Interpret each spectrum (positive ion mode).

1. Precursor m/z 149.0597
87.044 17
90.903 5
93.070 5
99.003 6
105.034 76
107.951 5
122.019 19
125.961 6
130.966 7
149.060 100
Ion formula C9H9O2+; adduct and structure open. May be an in-source fragment. tR 1.0 min.

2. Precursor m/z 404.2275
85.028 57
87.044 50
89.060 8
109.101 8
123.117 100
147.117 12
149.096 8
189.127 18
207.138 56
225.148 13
Ion C19H34NO8+, likely [M+NH4]+ of C19H30O8; structure open. Class: Prenol lipids. tR 1.7 min.
Ranked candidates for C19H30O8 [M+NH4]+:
  CC(=O)C=C(O)C1=C(C)CC(OC2OC(CO)C(O)C(O)C2O)CC1(C)C, p=0.23
  CC(=O)C=CC12OC1(C)CC(OC1OC(CO)C(O)C(O)C1O)CC2(C)C, p=0.08
  Sonchuionoside C, CC(=O)C=CC1=C(C)C(O)C(OC2OC(CO)C(O)C(O)C2O)CC1(C)C, p=0.06
  Citroside A, CC(=O)C=C=C1C(C)(C)CC(O)CC1(C)OC1OC(CO)C(O)C(O)C1O, p=0.04
  something else, p=0.59

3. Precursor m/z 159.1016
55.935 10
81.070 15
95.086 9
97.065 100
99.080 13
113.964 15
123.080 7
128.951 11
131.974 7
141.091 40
Ion C8H15O3+, likely [M+H]+ of C8H14O3; structure open. tR 1.0 min.

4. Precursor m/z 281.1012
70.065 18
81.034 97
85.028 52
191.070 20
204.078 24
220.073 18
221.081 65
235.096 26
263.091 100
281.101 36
Level 4: C14H17O6+. tR 1.6 min.

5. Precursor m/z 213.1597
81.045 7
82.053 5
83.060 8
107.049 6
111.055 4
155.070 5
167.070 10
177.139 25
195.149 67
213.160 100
Ion formula C11H21N2O2+; adduct and structure open. tR 1.6 min.

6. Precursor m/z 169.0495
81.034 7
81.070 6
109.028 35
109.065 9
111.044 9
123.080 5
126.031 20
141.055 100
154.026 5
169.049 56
Ion formula C8H9O4+; adduct and structure open. tR 1.6 min.

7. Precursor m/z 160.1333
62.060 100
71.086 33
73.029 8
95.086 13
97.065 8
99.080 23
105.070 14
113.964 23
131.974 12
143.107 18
Ion formula C8H18NO2+; adduct and structure open. Class: Organonitrogen compounds. tR 1.9 min.

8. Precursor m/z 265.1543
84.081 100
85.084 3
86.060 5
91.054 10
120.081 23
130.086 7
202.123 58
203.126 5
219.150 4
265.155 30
Ion formula C14H21N2O3+; adduct and structure open. Class: Carboxylic acids and derivatives. tR 1.4 min.

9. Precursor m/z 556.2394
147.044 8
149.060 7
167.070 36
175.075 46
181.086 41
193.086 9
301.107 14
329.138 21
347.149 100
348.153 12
Ion C26H38NO12+, likely [M+NH4]+ of C26H34O12; structure open. tR 1.8 min.

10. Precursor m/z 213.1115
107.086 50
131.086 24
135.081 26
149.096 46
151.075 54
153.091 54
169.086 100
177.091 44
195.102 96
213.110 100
No annotation. tR 1.2 min.

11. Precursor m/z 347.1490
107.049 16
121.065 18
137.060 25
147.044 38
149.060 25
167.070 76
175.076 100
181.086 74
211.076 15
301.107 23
Ion formula C19H23O6+; adduct and structure open. tR 1.8 min.

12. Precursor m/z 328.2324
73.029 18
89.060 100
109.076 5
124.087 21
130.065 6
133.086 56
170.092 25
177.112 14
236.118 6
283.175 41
Ion C14H34NO7+, likely [M+NH4]+ of C14H30O7; structure open. tR 1.4 min.
Ranked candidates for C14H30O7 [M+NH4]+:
  CCOCCOCCOCCOCCOCCOCCO, p=0.28
  CCC(O)COCCOCCOCCOCCOCCO, p=0.03
  something else, p=0.69

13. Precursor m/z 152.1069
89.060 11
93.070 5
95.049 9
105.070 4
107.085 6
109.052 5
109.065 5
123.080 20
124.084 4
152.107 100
Ion C9H14NO+, likely [M+H]+ of C9H13NO; structure open. tR 1.4 min.

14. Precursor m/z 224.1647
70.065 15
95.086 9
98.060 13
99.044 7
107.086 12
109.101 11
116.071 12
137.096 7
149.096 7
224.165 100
Tentative composition C13H22NO2+. tR 1.9 min.

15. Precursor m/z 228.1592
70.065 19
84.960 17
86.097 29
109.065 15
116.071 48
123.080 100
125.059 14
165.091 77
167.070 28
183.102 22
Ion formula C12H22NO3+; adduct and structure open. tR 1.3 min.

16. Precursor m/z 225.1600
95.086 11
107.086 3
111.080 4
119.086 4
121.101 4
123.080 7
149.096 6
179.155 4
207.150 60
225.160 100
Ion C12H21N2O2+, likely [M+H]+ of C12H20N2O2; structure open. tR 1.8 min.

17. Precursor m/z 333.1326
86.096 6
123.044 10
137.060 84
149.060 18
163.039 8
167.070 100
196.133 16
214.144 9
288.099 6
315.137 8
Ion formula C18H21O6+; adduct and structure open. tR 1.7 min.

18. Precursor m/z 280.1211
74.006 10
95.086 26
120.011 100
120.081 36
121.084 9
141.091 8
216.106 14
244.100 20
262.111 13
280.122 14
Ion C11H22NO5S+, likely [M+H]+ of C11H21NO5S; structure open. Class: Carboxylic acids and derivatives. tR 1.8 min.
Ranked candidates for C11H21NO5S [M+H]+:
  CCCCCC(O)C(SCC(N)C(=O)O)C(=O)O (in silico), p=0.15
  something else, p=0.85

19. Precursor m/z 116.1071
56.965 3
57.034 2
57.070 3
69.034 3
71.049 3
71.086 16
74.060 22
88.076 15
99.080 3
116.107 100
Ion formula C6H14NO+; adduct and structure open. Class: Fatty Acyls. tR 1.9 min.

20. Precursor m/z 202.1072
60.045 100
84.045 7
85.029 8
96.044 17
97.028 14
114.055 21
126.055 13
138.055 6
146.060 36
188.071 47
Ion formula C9H16NO4+; adduct and structure open. tR 0.9 min.

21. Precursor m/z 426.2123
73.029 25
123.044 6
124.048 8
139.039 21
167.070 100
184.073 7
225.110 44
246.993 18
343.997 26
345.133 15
Ion C21H32NO8+, likely [M+NH4]+ of C21H28O8; structure open. tR 1.2 min.

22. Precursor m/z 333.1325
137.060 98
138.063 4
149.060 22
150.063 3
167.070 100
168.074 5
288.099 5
Level 3: related to the [M+H]+ ion of Epiafzelechin Trimethyl Ether, COc1ccc(C2Oc3cc(OC)cc(OC)c3CC2O)cc1, with +O (+15.9949 Da). 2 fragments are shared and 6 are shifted. That gives C18H20O6 ([M+H]+). The link is tentative. tR 1.3 min.

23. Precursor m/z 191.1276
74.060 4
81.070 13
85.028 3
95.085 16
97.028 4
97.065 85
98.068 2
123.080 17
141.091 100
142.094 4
Ion C9H19O4+, likely [M+H]+ of C9H18O4; structure open. tR 1.7 min.
Ranked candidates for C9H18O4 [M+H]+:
  2-(methoxymethyl)-4,6-dimethyloxane-3,5-diol, COCC1OC(C)C(O)C(C)C1O, p=0.04
  methyl (6S)-6,8-dihydroxyoctanoate, COC(=O)CCCCC(O)CCO, p=0.04
  2-(methoxymethyl)-5,6-dimethyloxane-3,4-diol, COCC1OC(C)C(C)C(O)C1O, p=0.04
  something else, p=0.88

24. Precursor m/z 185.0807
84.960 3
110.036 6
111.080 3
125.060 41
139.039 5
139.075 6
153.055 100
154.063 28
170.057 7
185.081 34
Neutral formula C9H12O4 ([M+H]+); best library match 3,4,5-Trimethoxyphenol, SMILES COc1cc(O)cc(OC)c1OC. (Benzenoids / Phenols). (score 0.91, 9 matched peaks). tR 1.5 min.

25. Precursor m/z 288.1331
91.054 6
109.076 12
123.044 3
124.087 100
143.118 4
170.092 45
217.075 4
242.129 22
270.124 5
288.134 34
Ion formula C15H18N3O3+; adduct and structure open. tR 1.0 min.

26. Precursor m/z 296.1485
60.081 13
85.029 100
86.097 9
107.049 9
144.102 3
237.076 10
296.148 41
Ion formula C15H22NO5+; adduct and structure open. tR 1.0 min.
Ranked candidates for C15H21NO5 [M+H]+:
  4-hydroxyphenylacetoylcarnitine, C[N+](C)(C)CC(CC(=O)[O-])OC(=O)Cc1ccc(O)cc1, p=0.28
  C[N+](C)(C)CC(CC(=O)[O-])OC(=O)Cc1cccc(O)c1 (in silico), p=0.03
  something else, p=0.69

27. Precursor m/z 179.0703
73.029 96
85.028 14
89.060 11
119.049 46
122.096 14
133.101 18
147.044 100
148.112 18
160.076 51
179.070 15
Ion formula C10H11O3+; adduct and structure open. May be an in-source fragment. tR 1.6 min.

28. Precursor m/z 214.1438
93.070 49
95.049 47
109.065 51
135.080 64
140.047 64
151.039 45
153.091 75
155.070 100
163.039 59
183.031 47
Ion C11H20NO3+, likely [M+NH4]+ of C11H16O3; structure open. tR 1.5 min.

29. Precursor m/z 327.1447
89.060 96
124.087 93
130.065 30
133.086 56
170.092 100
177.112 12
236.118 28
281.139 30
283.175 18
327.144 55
Ion C17H19N4O3+, likely [M+H]+ of C17H18N4O3; structure open. Class: Carboxylic acids and derivatives. tR 1.5 min.
Ranked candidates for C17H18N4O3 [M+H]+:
  Cn1cnc(CC(NC(=O)Cc2c[nH]c3ccccc23)C(=O)O)c1 (in silico), p=0.21
  something else, p=0.79

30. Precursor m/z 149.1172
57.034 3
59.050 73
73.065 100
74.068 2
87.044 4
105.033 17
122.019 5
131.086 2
Ion C7H17O3+, likely [M+H]+ of C7H16O3; structure open. Class: Organooxygen compounds. tR 1.5 min.
Ranked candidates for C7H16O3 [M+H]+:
  1-(1-methoxypropan-2-yloxy)propan-2-ol, COCC(C)OCC(C)O, p=0.10
  something else, p=0.90

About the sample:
Source given for the study: environmental samples
Instrument: Q Exactive
Preparation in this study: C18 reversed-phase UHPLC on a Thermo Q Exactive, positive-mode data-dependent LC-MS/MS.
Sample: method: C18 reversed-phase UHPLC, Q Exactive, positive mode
Study: EMP 500 Metabolomics
Keywords: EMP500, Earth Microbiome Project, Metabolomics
